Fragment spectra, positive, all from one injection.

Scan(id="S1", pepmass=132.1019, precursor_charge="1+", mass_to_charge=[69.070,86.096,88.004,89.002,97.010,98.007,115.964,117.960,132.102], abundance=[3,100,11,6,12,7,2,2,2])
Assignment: Likely formula C6H13NO2 ([M+H]+, ion C6H14NO2+). Likely class: Carboxylic acids and derivatives. Estimated probability 1.00. Retention 5.2 min.
Structure candidates for C6H13NO2 [M+H]+, most likely first: 0.13 Leucine, CC(C)CC(N)C(=O)O | 0.06 Isoleucine, CCC(C)C(N)C(=O)O | 0.04 Norleucine, CCCCC(N)C(=O)O | 0.77 other
Annotated peaks: 86.096: C5H12N+ (loss of CH2O2) | 132.102: C6H14NO2+ (precursor)

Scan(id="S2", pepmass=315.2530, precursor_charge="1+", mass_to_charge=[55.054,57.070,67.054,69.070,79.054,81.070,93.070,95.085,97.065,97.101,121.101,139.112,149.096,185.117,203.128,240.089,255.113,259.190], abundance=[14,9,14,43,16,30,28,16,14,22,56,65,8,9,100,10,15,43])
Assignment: [M+H]+, C18H34O4, CCCCOC(=O)CCCCCCCCC(=O)OCCCC, Dibutyl sebacate [level 2]. (Fatty Acyls). Retention 5.2 min.
Annotated peaks: 55.054: C4H7+ | 57.070: C4H9+ (piece *CCCC) | 67.054: C5H7+ | 69.070: C5H9+ | 79.054: C6H7+ | 81.070: C6H9+ | 93.070: C7H9+ | 95.085: C7H11+ | 97.065: C6H9O+ | 97.101: C7H13+ | 121.101: C9H13+ | 139.112: C9H15O+ | 149.096: C10H13O+ | 185.117: C10H17O3+ | 203.128: C10H19O4+ | 259.190: C14H27O4+ (piece *OC(=O)CCCCCCCCC(=O)OCCCC)

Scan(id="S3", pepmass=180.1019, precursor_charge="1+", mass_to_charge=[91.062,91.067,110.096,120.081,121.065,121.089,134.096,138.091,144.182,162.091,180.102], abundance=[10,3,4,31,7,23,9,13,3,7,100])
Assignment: Ion formula C10H14NO2+; adduct and structure open. Likely class: Pyridines and derivatives. May be an in-source fragment. Estimated probability 1.00. Retention 5.2 min.
Annotated peaks: 110.096: C7H12N+ (loss of C3H2O2) | 120.081: C8H10N+ (loss of C2H4O2) | 121.065: C8H9O+ (loss of C2H5NO) | 121.089: C8H11N+• | 134.096: C9H12N+ (loss of CH2O2) | 138.091: C8H12NO+ (loss of C2H2O) | 162.091: C10H12NO+ (loss of H2O) | 180.102: C10H14NO2+ (precursor)

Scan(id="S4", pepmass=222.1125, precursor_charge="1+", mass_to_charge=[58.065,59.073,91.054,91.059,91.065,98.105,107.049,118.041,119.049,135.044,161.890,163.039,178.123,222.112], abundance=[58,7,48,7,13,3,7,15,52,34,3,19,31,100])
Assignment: Ion formula C12H16NO3+; adduct and structure open. Estimated probability 1.00. Retention 5.2 min.
Annotated peaks: 58.065: C3H8N+ | 91.054: C7H7+ | 107.049: C7H7O+ | 118.041: C8H6O+• | 119.049: C8H7O+ | 135.044: C8H7O2+ (loss of C4H9NO) | 163.039: C9H7O3+ (loss of C3H9N) | 178.123: C11H16NO+ (loss of CO2) | 222.112: C12H16NO3+ (precursor)

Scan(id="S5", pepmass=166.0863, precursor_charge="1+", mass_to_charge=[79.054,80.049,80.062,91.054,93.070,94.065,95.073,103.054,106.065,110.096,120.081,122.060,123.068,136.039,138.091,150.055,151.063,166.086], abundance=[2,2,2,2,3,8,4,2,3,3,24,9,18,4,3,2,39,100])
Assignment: Ion formula C9H12NO2+; adduct and structure open. Estimated probability 0.99. Retention 5.2 min.
Annotated peaks: 79.054: C6H7+ (loss of C3H5NO2) | 80.049: C5H6N+ (loss of C4H6O2) | 91.054: C7H7+ (loss of C2H5NO2) | 93.070: C7H9+ (loss of C2H3NO2) | 94.065: C6H8N+ (loss of C3H4O2) | 103.054: C8H7+ (loss of CH5NO2) | 106.065: C7H8N+ (loss of C2H4O2) | 110.096: C7H12N+ (loss of C2O2) | 120.081: C8H10N+ (loss of CH2O2) | 122.060: C7H8NO+ (loss of C2H4O) | 123.068: C7H9NO+• | 136.039: C7H6NO2+ (loss of C2H6) | 138.091: C8H12NO+ (loss of CO) | 150.055: C8H8NO2+ (loss of CH4) | 151.063: C8H9NO2+• | 166.086: C9H12NO2+ (precursor)

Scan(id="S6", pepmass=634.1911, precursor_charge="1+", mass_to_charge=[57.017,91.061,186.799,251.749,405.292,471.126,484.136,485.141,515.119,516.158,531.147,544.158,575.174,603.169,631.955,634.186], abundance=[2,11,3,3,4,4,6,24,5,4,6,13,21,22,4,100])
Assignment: Not annotated. Retention 5.3 min.

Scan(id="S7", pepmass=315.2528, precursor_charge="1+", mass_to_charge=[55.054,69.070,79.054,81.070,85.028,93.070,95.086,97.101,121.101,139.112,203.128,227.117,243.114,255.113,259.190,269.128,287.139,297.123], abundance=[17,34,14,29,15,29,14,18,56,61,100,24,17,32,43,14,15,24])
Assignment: Tentative: Dibutyl sebacate (C18H34O4, [M+H]+), C(CCCCCCCC(=O)OCCCC)C(=O)OCCCC, or a close isomer. Belongs to Fatty Acyls. Retention 5.3 min.
Annotated peaks: 55.054: C4H7+ | 69.070: C5H9+ | 79.054: C6H7+ | 81.070: C6H9+ | 93.070: C7H9+ | 95.086: C7H11+ | 97.101: C7H13+ | 121.101: C9H13+ | 139.112: C9H15O+ | 203.128: C10H19O4+ | 259.190: C14H27O4+ (loss of C4H8)

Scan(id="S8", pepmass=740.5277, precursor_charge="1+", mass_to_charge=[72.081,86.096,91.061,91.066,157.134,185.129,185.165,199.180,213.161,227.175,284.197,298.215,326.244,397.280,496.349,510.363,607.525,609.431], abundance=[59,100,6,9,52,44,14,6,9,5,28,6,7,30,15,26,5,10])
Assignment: Likely formula C37H69N7O8 ([M+H]+, ion C37H70N7O8+). Likely class: Carboxylic acids and derivatives. Estimated probability 0.96. Retention 5.3 min.
Annotated peaks: 72.081: C4H10N+ | 86.096: C5H12N+ | 157.134: C8H17N2O+ | 185.129: C9H17N2O2+ | 185.165: C10H21N2O+ | 199.180: C11H23N2O+ | 227.175: C12H23N2O2+ | 284.197: C14H26N3O3+ | 326.244: C17H32N3O3+ | 496.349: C25H46N5O5+ | 510.363: C26H48N5O5+ | 607.525: C34H67N6O3+

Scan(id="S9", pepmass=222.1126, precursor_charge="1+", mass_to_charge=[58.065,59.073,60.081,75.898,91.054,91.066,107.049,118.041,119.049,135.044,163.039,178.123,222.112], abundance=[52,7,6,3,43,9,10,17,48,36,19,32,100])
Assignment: Ion formula C12H16NO3+; adduct and structure open. Estimated probability 1.00. Retention 5.3 min.
Annotated peaks: 58.065: C3H8N+ | 60.081: C3H10N+ | 91.054: C7H7+ | 107.049: C7H7O+ | 118.041: C8H6O+• | 119.049: C8H7O+ | 135.044: C8H7O2+ (loss of C4H9NO) | 163.039: C9H7O3+ (loss of C3H9N) | 178.123: C11H16NO+ (loss of CO2) | 222.112: C12H16NO3+ (precursor)

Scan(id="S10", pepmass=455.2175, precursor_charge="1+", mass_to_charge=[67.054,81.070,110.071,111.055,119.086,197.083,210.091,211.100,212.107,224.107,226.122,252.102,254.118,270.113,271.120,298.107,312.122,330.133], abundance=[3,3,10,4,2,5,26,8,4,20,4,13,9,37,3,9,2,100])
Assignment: Ion formula C25H31N2O6+; adduct and structure open. Estimated probability 0.98. Retention 5.3 min.
Annotated peaks: 210.091: C14H12NO+ | 224.107: C15H14NO+ | 252.102: C16H14NO2+ | 254.118: C16H16NO2+ | 270.113: C16H16NO3+ | 298.107: C17H16NO4+ | 330.133: C18H20NO5+

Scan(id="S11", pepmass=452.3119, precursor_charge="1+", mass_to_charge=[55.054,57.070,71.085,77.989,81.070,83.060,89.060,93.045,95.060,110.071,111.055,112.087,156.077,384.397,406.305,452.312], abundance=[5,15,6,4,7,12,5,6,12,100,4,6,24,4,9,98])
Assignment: Likely formula C24H41N3O5 ([M+H]+, ion C24H42N3O5+). Likely class: Carboxylic acids and derivatives. Estimated probability 0.91. Retention 5.3 min.
Structure candidates for C24H41N3O5 [M+H]+, most likely first: 0.09 O=C(O)CCCCCCCCCCCCCCCCC(=O)NC(Cc1cnc[nH]1)C(=O)O (in silico) | 0.05 O=C(CCCCCCCC1OC1CCCCCCCCO)NC(Cc1cnc[nH]1)C(=O)O (in silico) | 0.86 other
Annotated peaks: 55.054: C4H7+ | 57.070: C4H9+ | 71.085: C5H11+ | 81.070: C6H9+ | 83.060: C4H7N2+ | 93.045: C5H5N2+ | 95.060: C5H7N2+ | 110.071: C5H8N3+ | 112.087: C5H10N3+ | 156.077: C6H10N3O2+ | 406.305: C23H40N3O3+ (loss of CH2O2) | 452.312: C24H42N3O5+ (precursor)

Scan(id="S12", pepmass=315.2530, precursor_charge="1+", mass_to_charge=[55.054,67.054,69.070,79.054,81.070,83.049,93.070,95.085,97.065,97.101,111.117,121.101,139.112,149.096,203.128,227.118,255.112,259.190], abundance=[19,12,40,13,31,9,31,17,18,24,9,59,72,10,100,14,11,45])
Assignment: C18H34O4, seen as [M+H]+. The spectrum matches Dibutyl sebacate, CCCCOC(=O)CCCCCCCCC(=O)OCCCC (MSI level 2). Regioisomers cannot be ruled out by MS2. Class: Fatty Acyls. Retention 5.3 min.
Annotated peaks: 55.054: C4H7+ | 67.054: C5H7+ | 69.070: C5H9+ | 79.054: C6H7+ | 81.070: C6H9+ | 83.049: C5H7O+ | 93.070: C7H9+ | 95.085: C7H11+ | 97.065: C6H9O+ | 97.101: C7H13+ | 111.117: C8H15+ | 121.101: C9H13+ | 139.112: C9H15O+ | 149.096: C10H13O+ | 203.128: C10H19O4+ | 259.190: C14H27O4+ (piece *OC(=O)CCCCCCCCC(=O)OCCCC)

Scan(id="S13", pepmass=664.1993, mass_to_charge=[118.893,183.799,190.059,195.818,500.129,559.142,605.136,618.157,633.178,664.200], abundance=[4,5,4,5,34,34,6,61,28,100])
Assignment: No annotation. Retention 5.3 min.

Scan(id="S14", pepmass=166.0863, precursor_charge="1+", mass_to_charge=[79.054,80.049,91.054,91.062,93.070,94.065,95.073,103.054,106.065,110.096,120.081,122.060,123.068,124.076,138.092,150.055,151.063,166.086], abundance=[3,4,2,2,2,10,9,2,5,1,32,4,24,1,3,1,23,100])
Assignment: Ion formula C9H12NO2+; adduct and structure open. Estimated probability 0.99. Retention 5.3 min.
Annotated peaks: 79.054: C6H7+ (loss of C3H5NO2) | 80.049: C5H6N+ (loss of C4H6O2) | 91.054: C7H7+ (loss of C2H5NO2) | 93.070: C7H9+ (loss of C2H3NO2) | 94.065: C6H8N+ (loss of C3H4O2) | 103.054: C8H7+ (loss of CH5NO2) | 106.065: C7H8N+ (loss of C2H4O2) | 110.096: C7H12N+ (loss of C2O2) | 120.081: C8H10N+ (loss of CH2O2) | 122.060: C7H8NO+ (loss of C2H4O) | 123.068: C7H9NO+• | 124.076: C7H10NO+ (loss of C2H2O) | 138.092: C8H12NO+ (loss of CO) | 150.055: C8H8NO2+ (loss of CH4) | 151.063: C8H9NO2+• | 166.086: C9H12NO2+ (precursor)

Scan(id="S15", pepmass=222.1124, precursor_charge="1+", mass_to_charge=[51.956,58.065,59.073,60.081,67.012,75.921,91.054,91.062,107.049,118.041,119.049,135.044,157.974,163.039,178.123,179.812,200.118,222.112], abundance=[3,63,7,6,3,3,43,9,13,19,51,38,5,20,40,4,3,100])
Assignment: Ion formula C12H16NO3+; adduct and structure open. Estimated probability 1.00. Retention 5.4 min.
Annotated peaks: 58.065: C3H8N+ | 60.081: C3H10N+ | 91.054: C7H7+ | 107.049: C7H7O+ | 118.041: C8H6O+• | 119.049: C8H7O+ | 135.044: C8H7O2+ (loss of C4H9NO) | 163.039: C9H7O3+ (loss of C3H9N) | 178.123: C11H16NO+ (loss of CO2) | 222.112: C12H16NO3+ (precursor)

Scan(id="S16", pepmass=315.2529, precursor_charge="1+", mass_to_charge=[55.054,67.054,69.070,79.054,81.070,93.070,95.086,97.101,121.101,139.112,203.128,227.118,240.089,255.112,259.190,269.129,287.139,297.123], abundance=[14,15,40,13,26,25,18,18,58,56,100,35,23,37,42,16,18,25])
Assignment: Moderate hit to Dibutyl sebacate, CCCCOC(=O)CCCCCCCCC(=O)OCCCC; C18H34O4 as [M+H]+. The formula is firmer than the structure. Class: Lipids and lipid-like molecules > Fatty Acyls. Retention 5.4 min.
Annotated peaks: 55.054: C4H7+ | 67.054: C5H7+ | 69.070: C5H9+ | 79.054: C6H7+ | 81.070: C6H9+ | 93.070: C7H9+ | 95.086: C7H11+ | 97.101: C7H13+ | 121.101: C9H13+ | 139.112: C9H15O+ | 203.128: C10H19O4+ | 259.190: C14H27O4+ (loss of C4H8)

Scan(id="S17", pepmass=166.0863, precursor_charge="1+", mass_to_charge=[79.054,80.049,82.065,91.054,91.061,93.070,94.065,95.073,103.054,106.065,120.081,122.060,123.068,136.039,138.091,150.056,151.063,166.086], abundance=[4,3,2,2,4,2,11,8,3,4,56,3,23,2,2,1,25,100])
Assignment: Ion formula C9H12NO2+; adduct and structure open. Estimated probability 0.99. Retention 5.4 min.
Annotated peaks: 79.054: C6H7+ (loss of C3H5NO2) | 80.049: C5H6N+ (loss of C4H6O2) | 91.054: C7H7+ (loss of C2H5NO2) | 94.065: C6H8N+ (loss of C3H4O2) | 103.054: C8H7+ (loss of CH5NO2) | 106.065: C7H8N+ (loss of C2H4O2) | 120.081: C8H10N+ (loss of CH2O2) | 122.060: C7H8NO+ (loss of C2H4O) | 123.068: C7H9NO+• | 138.091: C8H12NO+ (loss of CO) | 151.063: C8H9NO2+• | 166.086: C9H12NO2+ (precursor)

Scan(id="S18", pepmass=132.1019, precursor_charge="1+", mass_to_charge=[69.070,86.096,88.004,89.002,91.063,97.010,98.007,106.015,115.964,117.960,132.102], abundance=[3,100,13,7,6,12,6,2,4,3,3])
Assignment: Likely formula C6H13NO2 ([M+H]+, ion C6H14NO2+). Likely class: Carboxylic acids and derivatives. Estimated probability 1.00. Retention 5.4 min.
Structure candidates for C6H13NO2 [M+H]+, most likely first: 0.13 Leucine, CC(C)CC(N)C(=O)O | 0.06 Isoleucine, CCC(C)C(N)C(=O)O | 0.04 Norleucine, CCCCC(N)C(=O)O | 0.77 other
Annotated peaks: 86.096: C5H12N+ (loss of CH2O2) | 132.102: C6H14NO2+ (precursor)

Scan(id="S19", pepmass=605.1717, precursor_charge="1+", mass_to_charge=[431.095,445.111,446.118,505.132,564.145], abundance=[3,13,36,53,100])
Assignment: Not annotated. Retention 5.4 min.

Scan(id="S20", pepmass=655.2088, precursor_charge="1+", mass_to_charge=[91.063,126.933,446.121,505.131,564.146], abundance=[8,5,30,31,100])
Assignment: Not annotated. Retention 5.4 min.

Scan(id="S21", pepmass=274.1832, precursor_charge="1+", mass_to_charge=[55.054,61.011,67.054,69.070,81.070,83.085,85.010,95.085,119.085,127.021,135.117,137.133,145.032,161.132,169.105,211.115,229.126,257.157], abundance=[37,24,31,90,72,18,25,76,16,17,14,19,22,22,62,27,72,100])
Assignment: Ion formula C14H28NO2S+; adduct and structure open. Estimated probability 0.93. Retention 5.4 min.
Annotated peaks: 55.054: C4H7+ | 61.011: C2H5S+ | 67.054: C5H7+ | 69.070: C5H9+ | 81.070: C6H9+ | 83.085: C6H11+ | 85.010: C4H5S+ | 95.085: C7H11+ | 119.085: C9H11+ | 127.021: C6H7OS+ | 135.117: C10H15+ | 137.133: C10H17+ | 145.032: C6H9O2S+ | 161.132: C12H17+ | 169.105: C10H17S+ | 211.115: C12H19OS+ (loss of C2H9NO) | 229.126: C12H21O2S+ (loss of C2H7N) | 257.157: C14H25O2S+ (loss of NH3)

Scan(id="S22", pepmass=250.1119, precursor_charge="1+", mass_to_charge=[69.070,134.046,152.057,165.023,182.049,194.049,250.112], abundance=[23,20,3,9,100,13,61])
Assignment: Ion formula C11H16N5S+; adduct and structure open. Likely class: Imidazopyrimidines. Estimated probability 0.99. Retention 5.5 min.
Annotated peaks: 69.070: C5H9+ | 134.046: C5H4N5+ | 165.023: C6H5N4S+ (loss of C5H11N) | 182.049: C6H8N5S+ (loss of C5H8) | 194.049: C7H8N5S+ (loss of C4H8) | 250.112: C11H16N5S+ (precursor)

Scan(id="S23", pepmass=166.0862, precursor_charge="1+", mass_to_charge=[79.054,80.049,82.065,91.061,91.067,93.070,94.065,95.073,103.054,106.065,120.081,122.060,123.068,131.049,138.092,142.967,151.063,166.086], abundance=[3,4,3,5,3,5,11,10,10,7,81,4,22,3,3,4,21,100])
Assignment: Ion formula C9H12NO2+; adduct and structure open. Estimated probability 1.00. Retention 5.5 min.
Annotated peaks: 80.049: C5H6N+ (loss of C4H6O2) | 93.070: C7H9+ (loss of C2H3NO2) | 94.065: C6H8N+ (loss of C3H4O2) | 103.054: C8H7+ (loss of CH5NO2) | 106.065: C7H8N+ (loss of C2H4O2) | 120.081: C8H10N+ (loss of CH2O2) | 122.060: C7H8NO+ (loss of C2H4O) | 123.068: C7H9NO+• | 151.063: C8H9NO2+• | 166.086: C9H12NO2+ (precursor)

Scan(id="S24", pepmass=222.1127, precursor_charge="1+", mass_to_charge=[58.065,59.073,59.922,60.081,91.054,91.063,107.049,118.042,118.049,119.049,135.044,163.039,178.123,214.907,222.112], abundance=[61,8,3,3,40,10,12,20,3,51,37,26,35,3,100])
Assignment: Ion formula C12H16NO3+; adduct and structure open. Estimated probability 1.00. Retention 5.5 min.
Annotated peaks: 58.065: C3H8N+ | 60.081: C3H10N+ | 91.054: C7H7+ | 107.049: C7H7O+ | 118.042: C8H6O+• | 119.049: C8H7O+ | 135.044: C8H7O2+ (loss of C4H9NO) | 163.039: C9H7O3+ (loss of C3H9N) | 178.123: C11H16NO+ (loss of CO2) | 222.112: C12H16NO3+ (precursor)

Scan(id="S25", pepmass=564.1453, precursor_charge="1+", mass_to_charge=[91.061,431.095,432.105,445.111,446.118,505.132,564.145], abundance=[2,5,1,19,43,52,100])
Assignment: No confident match or formula. Retention 5.5 min.

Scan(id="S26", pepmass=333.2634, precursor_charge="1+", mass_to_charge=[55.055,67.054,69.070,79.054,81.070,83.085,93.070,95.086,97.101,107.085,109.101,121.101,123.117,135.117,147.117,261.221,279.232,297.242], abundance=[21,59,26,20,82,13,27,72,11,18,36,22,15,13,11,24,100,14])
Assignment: Likely formula C18H36O5 ([M+H]+, ion C18H37O5+). Likely class: Fatty Acyls. Estimated probability 0.98. Retention 5.5 min.
Structure candidates for C18H36O5 [M+H]+, most likely first: 0.05 CCCCCC(O)C(O)CC(O)CCCCCCCCC(=O)O (in silico) | 0.04 9,10,13-trihydroxystearic acid, CCCCCC(O)CCC(O)C(O)CCCCCCCC(=O)O | 0.03 9,12,13-trihydroxyoctadecanoic acid, CCCCCC(O)C(O)CCC(O)CCCCCCCC(=O)O (in silico) | 0.88 other
Annotated peaks: 55.055: C4H7+ | 67.054: C5H7+ | 69.070: C5H9+ | 79.054: C6H7+ | 81.070: C6H9+ | 83.085: C6H11+ | 93.070: C7H9+ | 95.086: C7H11+ | 97.101: C7H13+ | 107.085: C8H11+ | 109.101: C8H13+ | 121.101: C9H13+ | 123.117: C9H15+ | 135.117: C10H15+ | 147.117: C11H15+ | 261.221: C18H29O+ (loss of H8O4) | 279.232: C18H31O2+ (loss of 3 H2O) | 297.242: C18H33O3+ (loss of 2 H2O)

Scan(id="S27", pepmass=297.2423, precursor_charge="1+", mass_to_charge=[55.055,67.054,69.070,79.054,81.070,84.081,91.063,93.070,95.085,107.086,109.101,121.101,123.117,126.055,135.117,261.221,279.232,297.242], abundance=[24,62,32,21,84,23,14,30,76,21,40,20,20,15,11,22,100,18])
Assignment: Level 4: C18H33O3+. Retention 5.5 min.
Annotated peaks: 55.055: C4H7+ | 67.054: C5H7+ | 69.070: C5H9+ | 79.054: C6H7+ | 81.070: C6H9+ | 93.070: C7H9+ | 95.085: C7H11+ | 107.086: C8H11+ | 109.101: C8H13+ | 121.101: C9H13+ | 123.117: C9H15+ | 135.117: C10H15+ | 261.221: C18H29O+ (loss of 2 H2O) | 279.232: C18H31O2+ (loss of H2O) | 297.242: C18H33O3+ (precursor)

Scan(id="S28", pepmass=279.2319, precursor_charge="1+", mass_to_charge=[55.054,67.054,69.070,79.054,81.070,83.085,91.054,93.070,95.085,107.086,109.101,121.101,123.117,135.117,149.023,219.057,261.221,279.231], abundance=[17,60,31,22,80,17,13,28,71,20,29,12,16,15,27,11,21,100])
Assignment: Ion formula C18H31O2+; adduct and structure open. Likely class: Fatty Acyls. Estimated probability 1.00. Retention 5.5 min.
Annotated peaks: 55.054: C4H7+ | 67.054: C5H7+ | 69.070: C5H9+ | 79.054: C6H7+ | 81.070: C6H9+ | 83.085: C6H11+ | 91.054: C7H7+ | 93.070: C7H9+ | 95.085: C7H11+ | 107.086: C8H11+ | 109.101: C8H13+ | 121.101: C9H13+ | 123.117: C9H15+ | 135.117: C10H15+ | 261.221: C18H29O+ (loss of H2O) | 279.231: C18H31O2+ (precursor)

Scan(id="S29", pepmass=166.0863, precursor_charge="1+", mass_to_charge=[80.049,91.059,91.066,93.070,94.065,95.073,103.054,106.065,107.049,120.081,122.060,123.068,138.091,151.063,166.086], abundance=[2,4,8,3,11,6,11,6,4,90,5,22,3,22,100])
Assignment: Ion formula C9H12NO2+; adduct and structure open. Estimated probability 1.00. Retention 5.5 min.
Annotated peaks: 94.065: C6H8N+ (loss of C3H4O2) | 103.054: C8H7+ (loss of CH5NO2) | 106.065: C7H8N+ (loss of C2H4O2) | 107.049: C7H7O+ (loss of C2H5NO) | 120.081: C8H10N+ (loss of CH2O2) | 122.060: C7H8NO+ (loss of C2H4O) | 123.068: C7H9NO+• | 151.063: C8H9NO2+• | 166.086: C9H12NO2+ (precursor)

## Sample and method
Organism or sample type: Mus musculus
Acquired on: Q Exactive
Genotype: heterozygous Baat knockout
Extract: 70% methanol
Material: feces
Study: BAAT knockout mouse metabolome
Accession: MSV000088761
